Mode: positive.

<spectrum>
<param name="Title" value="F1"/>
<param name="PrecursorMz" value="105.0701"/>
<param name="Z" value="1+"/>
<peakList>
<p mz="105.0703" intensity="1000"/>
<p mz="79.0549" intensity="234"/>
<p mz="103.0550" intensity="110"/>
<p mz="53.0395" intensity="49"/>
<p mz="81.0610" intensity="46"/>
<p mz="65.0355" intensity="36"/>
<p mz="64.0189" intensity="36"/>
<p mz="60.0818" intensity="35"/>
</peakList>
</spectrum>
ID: Composition C8H9+; not identified further. RT 897 s.
Peak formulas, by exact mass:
105.0703 precursor
79.0549 C6H7+ (loss of C2H2)
53.0395 C4H5+ (loss of C4H4)

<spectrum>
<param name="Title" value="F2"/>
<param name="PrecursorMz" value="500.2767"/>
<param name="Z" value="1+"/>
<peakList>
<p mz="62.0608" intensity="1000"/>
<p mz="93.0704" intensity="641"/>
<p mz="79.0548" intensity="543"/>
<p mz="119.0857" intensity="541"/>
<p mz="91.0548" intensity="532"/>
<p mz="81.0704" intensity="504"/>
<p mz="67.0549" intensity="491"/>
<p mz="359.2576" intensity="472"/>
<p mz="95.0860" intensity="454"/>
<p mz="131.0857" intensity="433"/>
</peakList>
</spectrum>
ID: Composition C25H43NO7P+; not identified further. Likely class: Glycerophospholipids. RT 899 s.
Peak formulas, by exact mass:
131.0857 C10H11+
119.0857 C9H11+
95.0860 C7H11+
93.0704 C7H9+
91.0548 C7H7+
81.0704 C6H9+
79.0548 C6H7+
67.0549 C5H7+
62.0608 C2H8NO+

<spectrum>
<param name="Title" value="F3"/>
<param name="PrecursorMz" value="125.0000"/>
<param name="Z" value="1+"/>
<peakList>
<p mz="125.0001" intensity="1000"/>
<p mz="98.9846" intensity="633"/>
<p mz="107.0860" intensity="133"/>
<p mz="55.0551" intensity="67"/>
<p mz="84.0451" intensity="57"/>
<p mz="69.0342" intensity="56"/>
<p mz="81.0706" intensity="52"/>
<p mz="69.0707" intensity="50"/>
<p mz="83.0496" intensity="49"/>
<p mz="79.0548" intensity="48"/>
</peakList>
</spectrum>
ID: Composition C2H6O4P+; not identified further. Possibly formed in the source. RT 900 s.
Peak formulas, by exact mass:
125.0001 precursor
98.9846 H4O4P+ (loss of C2H2)

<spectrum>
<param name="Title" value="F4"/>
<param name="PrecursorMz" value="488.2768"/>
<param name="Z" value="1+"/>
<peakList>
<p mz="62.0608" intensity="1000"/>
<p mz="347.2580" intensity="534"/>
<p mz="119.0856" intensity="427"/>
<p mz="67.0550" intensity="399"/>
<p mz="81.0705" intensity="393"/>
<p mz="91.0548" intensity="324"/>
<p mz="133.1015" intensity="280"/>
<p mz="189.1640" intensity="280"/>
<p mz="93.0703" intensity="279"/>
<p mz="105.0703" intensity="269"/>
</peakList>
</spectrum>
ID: Composition C24H43NO7P+; not identified further. Likely class: Glycerophospholipids. RT 901 s.
Peak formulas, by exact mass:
189.1640 C14H21+
133.1015 C10H13+
119.0856 C9H11+
105.0703 C8H9+
93.0703 C7H9+
91.0548 C7H7+
81.0705 C6H9+
67.0550 C5H7+
62.0608 C2H8NO+

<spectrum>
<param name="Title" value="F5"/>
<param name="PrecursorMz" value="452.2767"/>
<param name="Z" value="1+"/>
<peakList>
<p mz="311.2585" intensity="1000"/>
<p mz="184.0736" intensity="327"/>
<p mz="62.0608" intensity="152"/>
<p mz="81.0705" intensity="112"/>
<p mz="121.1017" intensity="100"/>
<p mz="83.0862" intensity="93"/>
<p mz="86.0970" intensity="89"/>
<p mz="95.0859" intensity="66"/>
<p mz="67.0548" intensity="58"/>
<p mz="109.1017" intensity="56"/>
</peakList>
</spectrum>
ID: Composition C21H43NO7P+; not identified further. Likely class: Glycerophospholipids. RT 902 s.
Peak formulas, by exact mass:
311.2585 C19H35O3+ (loss of C2H8NO4P)
184.0736 C5H15NO4P+
121.1017 C9H13+
109.1017 C8H13+
95.0859 C7H11+
86.0970 C5H12N+
83.0862 C6H11+
81.0705 C6H9+
67.0548 C5H7+
62.0608 C2H8NO+

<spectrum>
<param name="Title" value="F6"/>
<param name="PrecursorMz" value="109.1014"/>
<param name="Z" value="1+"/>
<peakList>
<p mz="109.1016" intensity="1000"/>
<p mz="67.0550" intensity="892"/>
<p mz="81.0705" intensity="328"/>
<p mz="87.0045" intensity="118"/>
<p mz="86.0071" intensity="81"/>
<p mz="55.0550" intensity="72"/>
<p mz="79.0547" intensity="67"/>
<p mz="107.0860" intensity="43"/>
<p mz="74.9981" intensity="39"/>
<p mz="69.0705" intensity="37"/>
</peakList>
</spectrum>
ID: Composition C8H13+; not identified further. RT 902 s.
Peak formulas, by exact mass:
109.1016 precursor
81.0705 C6H9+ (loss of C2H4)
79.0547 C6H7+ (loss of C2H6)
69.0705 C5H9+ (loss of C3H4)
67.0550 C5H7+ (loss of C3H6)
55.0550 C4H7+ (loss of C4H6)

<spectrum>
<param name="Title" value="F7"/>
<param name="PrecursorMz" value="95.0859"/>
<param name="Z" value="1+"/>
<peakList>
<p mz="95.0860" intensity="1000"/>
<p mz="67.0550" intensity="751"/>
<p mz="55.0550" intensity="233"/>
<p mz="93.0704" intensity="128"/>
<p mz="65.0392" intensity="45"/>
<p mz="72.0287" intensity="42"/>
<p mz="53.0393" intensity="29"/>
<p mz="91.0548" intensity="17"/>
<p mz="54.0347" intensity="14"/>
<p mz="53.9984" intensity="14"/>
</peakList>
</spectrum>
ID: Composition C7H11+; not identified further. Possibly formed in the source. RT 906 s.
Peak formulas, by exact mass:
95.0860 precursor
67.0550 C5H7+ (loss of C2H4)
65.0392 C5H5+ (loss of C2H6)
55.0550 C4H7+ (loss of C3H4)

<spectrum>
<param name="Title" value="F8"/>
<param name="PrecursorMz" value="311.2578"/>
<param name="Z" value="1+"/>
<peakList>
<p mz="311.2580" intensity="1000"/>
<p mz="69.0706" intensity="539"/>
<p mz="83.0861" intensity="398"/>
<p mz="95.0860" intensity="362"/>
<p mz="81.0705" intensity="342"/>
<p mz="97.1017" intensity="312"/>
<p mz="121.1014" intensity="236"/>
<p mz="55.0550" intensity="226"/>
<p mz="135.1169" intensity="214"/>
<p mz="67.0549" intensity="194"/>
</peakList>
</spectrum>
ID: Composition C19H35O3+; not identified further. Likely class: Glycerolipids. RT 911 s.
Peak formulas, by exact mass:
311.2580 precursor
135.1169 C10H15+ (loss of C9H20O3)
121.1014 C9H13+ (loss of C10H22O3)
97.1017 C7H13+
95.0860 C7H11+
83.0861 C6H11+
81.0705 C6H9+
69.0706 C5H9+
67.0549 C5H7+
55.0550 C4H7+

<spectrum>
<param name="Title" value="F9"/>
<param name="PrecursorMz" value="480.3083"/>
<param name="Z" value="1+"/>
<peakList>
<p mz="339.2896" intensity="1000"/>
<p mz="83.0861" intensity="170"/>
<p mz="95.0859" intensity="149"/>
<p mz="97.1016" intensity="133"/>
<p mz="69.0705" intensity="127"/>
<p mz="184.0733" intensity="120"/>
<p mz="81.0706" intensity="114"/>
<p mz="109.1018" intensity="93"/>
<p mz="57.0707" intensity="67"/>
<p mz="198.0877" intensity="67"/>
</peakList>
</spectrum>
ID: Composition C23H47NO7P+; not identified further. Likely class: Glycerophospholipids. RT 912 s.
Peak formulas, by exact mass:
339.2896 C21H39O3+ (loss of C2H8NO4P)
184.0733 C5H15NO4P+
109.1018 C8H13+
97.1016 C7H13+
95.0859 C7H11+
83.0861 C6H11+
81.0706 C6H9+
69.0705 C5H9+
57.0707 C4H9+

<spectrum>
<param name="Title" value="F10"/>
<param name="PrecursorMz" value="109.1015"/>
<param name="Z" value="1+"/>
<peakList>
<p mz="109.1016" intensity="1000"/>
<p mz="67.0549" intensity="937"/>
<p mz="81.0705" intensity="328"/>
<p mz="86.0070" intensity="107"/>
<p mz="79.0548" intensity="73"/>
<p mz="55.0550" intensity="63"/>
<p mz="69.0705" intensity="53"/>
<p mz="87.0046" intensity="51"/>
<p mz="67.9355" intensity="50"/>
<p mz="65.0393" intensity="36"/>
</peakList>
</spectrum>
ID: Composition C8H13+; not identified further. RT 913 s.
Peak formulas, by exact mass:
109.1016 precursor
81.0705 C6H9+ (loss of C2H4)
79.0548 C6H7+ (loss of C2H6)
69.0705 C5H9+ (loss of C3H4)
67.0549 C5H7+ (loss of C3H6)
55.0550 C4H7+ (loss of C4H6)

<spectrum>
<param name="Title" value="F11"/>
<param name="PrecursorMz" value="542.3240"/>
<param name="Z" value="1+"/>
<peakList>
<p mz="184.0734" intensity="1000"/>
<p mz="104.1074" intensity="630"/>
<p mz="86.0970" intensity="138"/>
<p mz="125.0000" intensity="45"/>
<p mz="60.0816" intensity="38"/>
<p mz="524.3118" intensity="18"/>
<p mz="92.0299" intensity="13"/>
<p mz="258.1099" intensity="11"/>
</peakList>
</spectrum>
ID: Level 3: LPC 20:5 | C28H48NO7P | [M+H]+. RT 916 s.
Peak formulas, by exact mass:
184.0734 C5H15NO4P+
125.0000 C2H6O4P+
104.1074 C5H14NO+
86.0970 C5H12N+

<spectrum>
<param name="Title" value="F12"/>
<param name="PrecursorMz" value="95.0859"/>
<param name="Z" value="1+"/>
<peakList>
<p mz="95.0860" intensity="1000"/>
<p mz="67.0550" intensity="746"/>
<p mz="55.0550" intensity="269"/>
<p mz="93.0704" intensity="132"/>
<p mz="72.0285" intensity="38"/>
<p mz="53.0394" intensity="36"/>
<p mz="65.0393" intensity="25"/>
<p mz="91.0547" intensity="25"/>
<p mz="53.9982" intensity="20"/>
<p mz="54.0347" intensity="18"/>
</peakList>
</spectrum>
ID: Composition C7H11+; not identified further. Possibly formed in the source. RT 920 s.
Peak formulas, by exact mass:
95.0860 precursor
67.0550 C5H7+ (loss of C2H4)
55.0550 C4H7+ (loss of C3H4)
53.0394 C4H5+ (loss of C3H6)

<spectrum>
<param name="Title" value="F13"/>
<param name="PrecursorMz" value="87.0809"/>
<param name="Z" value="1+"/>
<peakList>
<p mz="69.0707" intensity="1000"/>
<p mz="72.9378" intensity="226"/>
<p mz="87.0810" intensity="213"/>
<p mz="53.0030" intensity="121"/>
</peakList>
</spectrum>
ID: Composition C5H11O+; not identified further. RT 921 s.
Peak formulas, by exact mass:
87.0810 precursor
69.0707 C5H9+ (loss of H2O)
Candidates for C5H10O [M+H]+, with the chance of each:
Cyclopentanol, OC1CCCC1 18%
2-methyl-3-buten-2-ol, C=CC(C)(C)O 5%
2-Methyltetrahydrofuran, CC1CCCO1 5%
3-Methyl-3-buten-2-ol, (R)-, C=C(C)C(C)O 3%
not listed 69%

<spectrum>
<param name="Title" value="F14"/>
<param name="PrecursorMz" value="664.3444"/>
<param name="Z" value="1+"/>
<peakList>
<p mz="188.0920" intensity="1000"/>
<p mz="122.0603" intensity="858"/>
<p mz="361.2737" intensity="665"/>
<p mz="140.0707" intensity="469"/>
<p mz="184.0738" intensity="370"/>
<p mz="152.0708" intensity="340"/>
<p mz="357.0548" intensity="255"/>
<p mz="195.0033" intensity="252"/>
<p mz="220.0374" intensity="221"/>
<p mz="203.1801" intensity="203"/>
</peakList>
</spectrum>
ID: Likely formula C31H54NO12P ([M+H]+, ion C31H55NO12P+). RT 924 s.
Peak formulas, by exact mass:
357.0548 C18H14O6P+
220.0374 C7H11NO5P+
203.1801 C15H23+
188.0920 C8H14NO4+
184.0738 C5H15NO4P+
152.0708 C8H10NO2+
140.0707 C7H10NO2+
122.0603 C7H8NO+
Candidates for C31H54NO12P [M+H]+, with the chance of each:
CCCCCC=CCC=CCC=CCC=CCCCC(=O)OC(CO)COP(=O)(O)OCCNCC1(O)OCC(O)C(O)C1O (in silico) 14%
CCCCCC=CCC=CCC=CCC=CCCCC(=O)OCC(O)COP(=O)(O)OCCNCC1(O)OCC(O)C(O)C1O (in silico) 8%
not listed 78%

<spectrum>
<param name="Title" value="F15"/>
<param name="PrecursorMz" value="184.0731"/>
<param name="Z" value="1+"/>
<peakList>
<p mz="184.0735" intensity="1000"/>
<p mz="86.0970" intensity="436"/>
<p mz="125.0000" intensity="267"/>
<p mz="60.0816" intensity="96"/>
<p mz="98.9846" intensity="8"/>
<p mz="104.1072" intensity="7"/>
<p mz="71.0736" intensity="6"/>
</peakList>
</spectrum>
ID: Composition C5H15NO4P+; not identified further. RT 928 s.
Peak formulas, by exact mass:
184.0735 precursor
125.0000 C2H6O4P+ (loss of C3H9N)
86.0970 C5H12N+ (loss of H3PO4)
60.0816 C3H10N+ (loss of C2H5O4P)

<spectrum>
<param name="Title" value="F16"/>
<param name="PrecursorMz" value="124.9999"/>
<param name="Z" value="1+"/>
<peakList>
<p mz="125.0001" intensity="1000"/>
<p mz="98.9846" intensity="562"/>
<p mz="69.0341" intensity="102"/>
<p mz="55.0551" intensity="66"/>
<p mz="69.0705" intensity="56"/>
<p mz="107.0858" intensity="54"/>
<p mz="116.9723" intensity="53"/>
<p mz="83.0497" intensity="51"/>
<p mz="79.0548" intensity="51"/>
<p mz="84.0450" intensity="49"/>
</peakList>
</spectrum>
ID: Composition C2H6O4P+; not identified further. Possibly formed in the source. RT 935 s.
Peak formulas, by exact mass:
125.0001 precursor
98.9846 H4O4P+ (loss of C2H2)

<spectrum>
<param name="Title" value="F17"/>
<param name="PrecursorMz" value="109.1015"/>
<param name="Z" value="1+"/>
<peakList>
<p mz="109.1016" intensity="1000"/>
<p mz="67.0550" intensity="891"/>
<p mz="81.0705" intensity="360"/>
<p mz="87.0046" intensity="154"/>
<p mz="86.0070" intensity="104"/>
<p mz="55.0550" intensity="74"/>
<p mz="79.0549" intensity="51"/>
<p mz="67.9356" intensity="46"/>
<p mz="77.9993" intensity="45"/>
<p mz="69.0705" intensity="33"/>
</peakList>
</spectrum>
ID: Composition C8H13+; not identified further. Possibly formed in the source. RT 935 s.
Peak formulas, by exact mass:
109.1016 precursor
81.0705 C6H9+ (loss of C2H4)
79.0549 C6H7+ (loss of C2H6)
67.0550 C5H7+ (loss of C3H6)
55.0550 C4H7+ (loss of C4H6)

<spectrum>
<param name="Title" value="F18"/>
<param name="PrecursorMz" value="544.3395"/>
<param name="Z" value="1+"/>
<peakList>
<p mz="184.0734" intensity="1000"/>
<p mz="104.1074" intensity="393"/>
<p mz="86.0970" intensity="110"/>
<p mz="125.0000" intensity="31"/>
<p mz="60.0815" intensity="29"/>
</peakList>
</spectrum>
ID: [M+H]+ of LPC 20:4, C28H50NO7P (rule-based lipid annotation). RT 938 s.
Peak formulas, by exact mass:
184.0734 C5H15NO4P+
104.1074 C5H14NO+
86.0970 C5H12N+

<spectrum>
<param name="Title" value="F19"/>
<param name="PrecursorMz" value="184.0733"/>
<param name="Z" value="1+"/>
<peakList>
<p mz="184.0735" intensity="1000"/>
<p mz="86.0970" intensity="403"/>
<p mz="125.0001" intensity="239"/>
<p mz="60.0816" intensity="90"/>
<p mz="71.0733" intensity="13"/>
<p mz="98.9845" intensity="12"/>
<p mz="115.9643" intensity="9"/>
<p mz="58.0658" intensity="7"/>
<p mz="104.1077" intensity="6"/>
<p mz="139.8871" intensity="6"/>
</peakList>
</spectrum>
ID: Composition C5H15NO4P+; not identified further. RT 938 s.
Peak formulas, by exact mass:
184.0735 precursor
125.0001 C2H6O4P+ (loss of C3H9N)
86.0970 C5H12N+ (loss of H3PO4)
60.0816 C3H10N+ (loss of C2H5O4P)

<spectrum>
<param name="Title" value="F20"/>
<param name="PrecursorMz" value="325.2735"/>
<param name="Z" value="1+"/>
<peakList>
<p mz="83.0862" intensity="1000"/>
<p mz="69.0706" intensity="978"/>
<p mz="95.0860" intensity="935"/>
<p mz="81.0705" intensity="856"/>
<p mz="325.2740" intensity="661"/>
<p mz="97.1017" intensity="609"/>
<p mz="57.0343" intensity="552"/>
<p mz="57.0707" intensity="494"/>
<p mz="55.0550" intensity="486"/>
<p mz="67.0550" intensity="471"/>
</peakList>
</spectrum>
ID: Likely formula C20H38O4 ([M+H-H2O]+, ion C20H37O3+). Likely class: Glycerolipids. RT 938 s.
Peak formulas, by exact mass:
325.2740 precursor
97.1017 C7H13+
95.0860 C7H11+
83.0862 C6H11+
81.0705 C6H9+
69.0706 C5H9+
67.0550 C5H7+
57.0707 C4H9+
57.0343 C3H5O+
55.0550 C4H7+

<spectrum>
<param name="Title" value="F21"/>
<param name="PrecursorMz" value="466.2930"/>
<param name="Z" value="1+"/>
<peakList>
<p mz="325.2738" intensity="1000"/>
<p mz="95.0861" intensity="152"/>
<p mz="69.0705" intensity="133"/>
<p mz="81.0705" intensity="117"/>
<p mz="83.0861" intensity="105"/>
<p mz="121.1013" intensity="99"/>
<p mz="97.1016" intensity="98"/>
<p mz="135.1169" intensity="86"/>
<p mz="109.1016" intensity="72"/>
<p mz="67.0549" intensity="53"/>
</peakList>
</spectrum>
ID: lysophosphatidylethanolamine; LPE 17:1; C22H44NO7P; [M+H]+. RT 940 s.
Peak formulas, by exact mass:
135.1169 C10H15+
121.1013 C9H13+
109.1016 C8H13+
97.1016 C7H13+
95.0861 C7H11+
83.0861 C6H11+
81.0705 C6H9+
69.0705 C5H9+
67.0549 C5H7+

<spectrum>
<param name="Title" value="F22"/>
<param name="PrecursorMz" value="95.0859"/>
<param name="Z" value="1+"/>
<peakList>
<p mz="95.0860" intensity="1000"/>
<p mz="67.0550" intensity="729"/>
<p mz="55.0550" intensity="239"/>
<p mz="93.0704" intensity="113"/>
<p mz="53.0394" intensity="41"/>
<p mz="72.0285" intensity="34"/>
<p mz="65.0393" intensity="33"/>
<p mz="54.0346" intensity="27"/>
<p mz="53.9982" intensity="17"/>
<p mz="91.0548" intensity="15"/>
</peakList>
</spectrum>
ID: Composition C7H11+; not identified further. RT 942 s.
Peak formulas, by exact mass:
95.0860 precursor
67.0550 C5H7+ (loss of C2H4)
65.0393 C5H5+ (loss of C2H6)
55.0550 C4H7+ (loss of C3H4)
53.0394 C4H5+ (loss of C3H6)
Candidates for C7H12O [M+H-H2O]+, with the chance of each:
2E,4Z-Heptadien-1-ol, CCC=CC=CCO 13%
not listed 87%

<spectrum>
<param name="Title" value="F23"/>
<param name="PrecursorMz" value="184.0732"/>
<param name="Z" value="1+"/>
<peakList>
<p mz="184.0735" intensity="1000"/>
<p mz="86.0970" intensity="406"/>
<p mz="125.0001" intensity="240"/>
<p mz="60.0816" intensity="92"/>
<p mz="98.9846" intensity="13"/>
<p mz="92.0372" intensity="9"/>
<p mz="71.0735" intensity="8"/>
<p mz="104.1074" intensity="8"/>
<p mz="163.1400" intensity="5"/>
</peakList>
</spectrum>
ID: Composition C5H15NO4P+; not identified further. RT 949 s.
Peak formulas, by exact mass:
184.0735 precursor
125.0001 C2H6O4P+ (loss of C3H9N)
86.0970 C5H12N+ (loss of H3PO4)
60.0816 C3H10N+ (loss of C2H5O4P)

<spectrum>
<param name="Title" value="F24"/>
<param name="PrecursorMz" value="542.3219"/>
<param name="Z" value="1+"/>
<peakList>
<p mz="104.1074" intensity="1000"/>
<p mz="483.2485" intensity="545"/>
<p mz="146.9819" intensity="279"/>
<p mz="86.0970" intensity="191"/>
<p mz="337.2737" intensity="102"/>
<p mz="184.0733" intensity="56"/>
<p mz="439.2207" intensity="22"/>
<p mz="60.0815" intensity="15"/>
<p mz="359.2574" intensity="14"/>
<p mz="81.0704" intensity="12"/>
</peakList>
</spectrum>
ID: Likely formula C26H50NO7P ([M+Na]+, ion C26H50NNaO7P+). Likely class: Glycerophospholipids. RT 950 s.
Peak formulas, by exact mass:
337.2737 C19H38NaO3+
146.9819 C2H5NaO4P+
104.1074 C5H14NO+
86.0970 C5H12N+

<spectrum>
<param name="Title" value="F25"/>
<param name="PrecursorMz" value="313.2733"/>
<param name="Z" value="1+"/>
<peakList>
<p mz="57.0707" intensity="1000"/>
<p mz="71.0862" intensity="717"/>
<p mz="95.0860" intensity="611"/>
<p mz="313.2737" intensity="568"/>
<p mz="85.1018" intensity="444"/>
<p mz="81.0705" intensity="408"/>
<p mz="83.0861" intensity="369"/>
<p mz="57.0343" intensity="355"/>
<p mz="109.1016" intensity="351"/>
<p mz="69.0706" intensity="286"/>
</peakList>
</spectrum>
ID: Composition C19H37O3+; not identified further. Likely class: Glycerolipids. Possibly formed in the source. RT 952 s.
Peak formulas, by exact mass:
313.2737 precursor
109.1016 C8H13+
95.0860 C7H11+
85.1018 C6H13+
83.0861 C6H11+
81.0705 C6H9+
71.0862 C5H11+
69.0706 C5H9+
57.0707 C4H9+
57.0343 C3H5O+

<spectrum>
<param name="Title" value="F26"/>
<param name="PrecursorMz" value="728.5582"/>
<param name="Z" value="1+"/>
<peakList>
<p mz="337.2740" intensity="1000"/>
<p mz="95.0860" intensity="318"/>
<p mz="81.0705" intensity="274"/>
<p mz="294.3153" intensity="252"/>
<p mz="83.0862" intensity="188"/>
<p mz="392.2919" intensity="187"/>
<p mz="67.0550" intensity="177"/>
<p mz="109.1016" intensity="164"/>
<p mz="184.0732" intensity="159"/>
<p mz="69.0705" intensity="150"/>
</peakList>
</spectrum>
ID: Composition C41H79NO7P+; not identified further. Likely class: Glycerophospholipids. RT 952 s.
Peak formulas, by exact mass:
337.2740 C21H37O3+
184.0732 C5H15NO4P+
109.1016 C8H13+
95.0860 C7H11+
83.0862 C6H11+
81.0705 C6H9+
69.0705 C5H9+
67.0550 C5H7+

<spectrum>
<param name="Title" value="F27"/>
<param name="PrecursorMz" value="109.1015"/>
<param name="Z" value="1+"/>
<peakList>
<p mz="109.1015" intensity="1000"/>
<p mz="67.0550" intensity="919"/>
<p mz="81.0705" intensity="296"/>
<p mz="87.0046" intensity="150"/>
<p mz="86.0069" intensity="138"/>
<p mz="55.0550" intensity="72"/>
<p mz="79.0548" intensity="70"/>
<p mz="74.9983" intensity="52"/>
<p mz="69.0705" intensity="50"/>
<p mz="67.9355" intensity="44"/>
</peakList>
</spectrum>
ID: Composition C8H13+; not identified further. Possibly formed in the source. RT 953 s.
Peak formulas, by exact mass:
109.1015 precursor
81.0705 C6H9+ (loss of C2H4)
79.0548 C6H7+ (loss of C2H6)
69.0705 C5H9+ (loss of C3H4)
67.0550 C5H7+ (loss of C3H6)
55.0550 C4H7+ (loss of C4H6)

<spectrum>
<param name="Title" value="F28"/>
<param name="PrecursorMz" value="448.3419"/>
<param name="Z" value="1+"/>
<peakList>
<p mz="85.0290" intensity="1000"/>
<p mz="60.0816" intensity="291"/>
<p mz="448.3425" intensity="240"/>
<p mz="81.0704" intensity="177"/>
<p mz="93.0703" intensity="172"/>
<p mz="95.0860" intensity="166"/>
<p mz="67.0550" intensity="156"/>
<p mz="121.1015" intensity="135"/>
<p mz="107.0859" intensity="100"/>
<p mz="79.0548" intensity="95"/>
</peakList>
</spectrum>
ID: C27H45NO4, seen as [M+H]+: CAR 20:4. Class: acylcarnitine. RT 955 s.
Peak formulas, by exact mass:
448.3425 precursor
121.1015 C9H13+
107.0859 C8H11+
95.0860 C7H11+
93.0703 C7H9+
85.0290 C4H5O2+
81.0704 C6H9+
79.0548 C6H7+
67.0550 C5H7+
60.0816 C3H10N+

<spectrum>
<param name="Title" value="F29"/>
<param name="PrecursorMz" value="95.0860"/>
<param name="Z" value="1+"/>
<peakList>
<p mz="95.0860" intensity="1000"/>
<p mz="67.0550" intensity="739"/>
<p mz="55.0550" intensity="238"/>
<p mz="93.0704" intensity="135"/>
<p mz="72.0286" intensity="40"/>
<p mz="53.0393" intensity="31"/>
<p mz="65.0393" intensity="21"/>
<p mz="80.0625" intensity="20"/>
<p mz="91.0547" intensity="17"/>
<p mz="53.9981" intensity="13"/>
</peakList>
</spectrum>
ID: Composition C7H11+; not identified further. RT 956 s.
Peak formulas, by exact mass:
95.0860 precursor
67.0550 C5H7+ (loss of C2H4)
55.0550 C4H7+ (loss of C3H4)
53.0393 C4H5+ (loss of C3H6)
Candidates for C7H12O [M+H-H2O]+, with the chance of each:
2E,4Z-Heptadien-1-ol, CCC=CC=CCO 13%
not listed 87%

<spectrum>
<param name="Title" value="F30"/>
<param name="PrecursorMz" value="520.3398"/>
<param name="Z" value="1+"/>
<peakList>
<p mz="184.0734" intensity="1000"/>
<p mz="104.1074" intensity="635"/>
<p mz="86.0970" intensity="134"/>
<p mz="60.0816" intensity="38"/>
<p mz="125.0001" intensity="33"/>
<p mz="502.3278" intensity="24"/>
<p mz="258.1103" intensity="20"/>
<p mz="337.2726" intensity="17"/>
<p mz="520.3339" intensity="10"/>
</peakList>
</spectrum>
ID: Fragments are those of a lysophosphatidylcholine. Mass fits LPC 18:2, C26H50NO7P, as [M+H]+. RT 958 s.
Peak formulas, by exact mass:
184.0734 C5H15NO4P+
104.1074 C5H14NO+
86.0970 C5H12N+

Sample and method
Organism: Caenorhabditis elegans
MS platform: Q Exactive HF
Material: worm body (endo-metabolome)
Genotype: glo-1 null mutant
Method: MS2 acquisition: top5
Project: Modular metabolite assembly in C. elegans depends on carboxylesterases and formation of lysosome-related organelles
MassIVE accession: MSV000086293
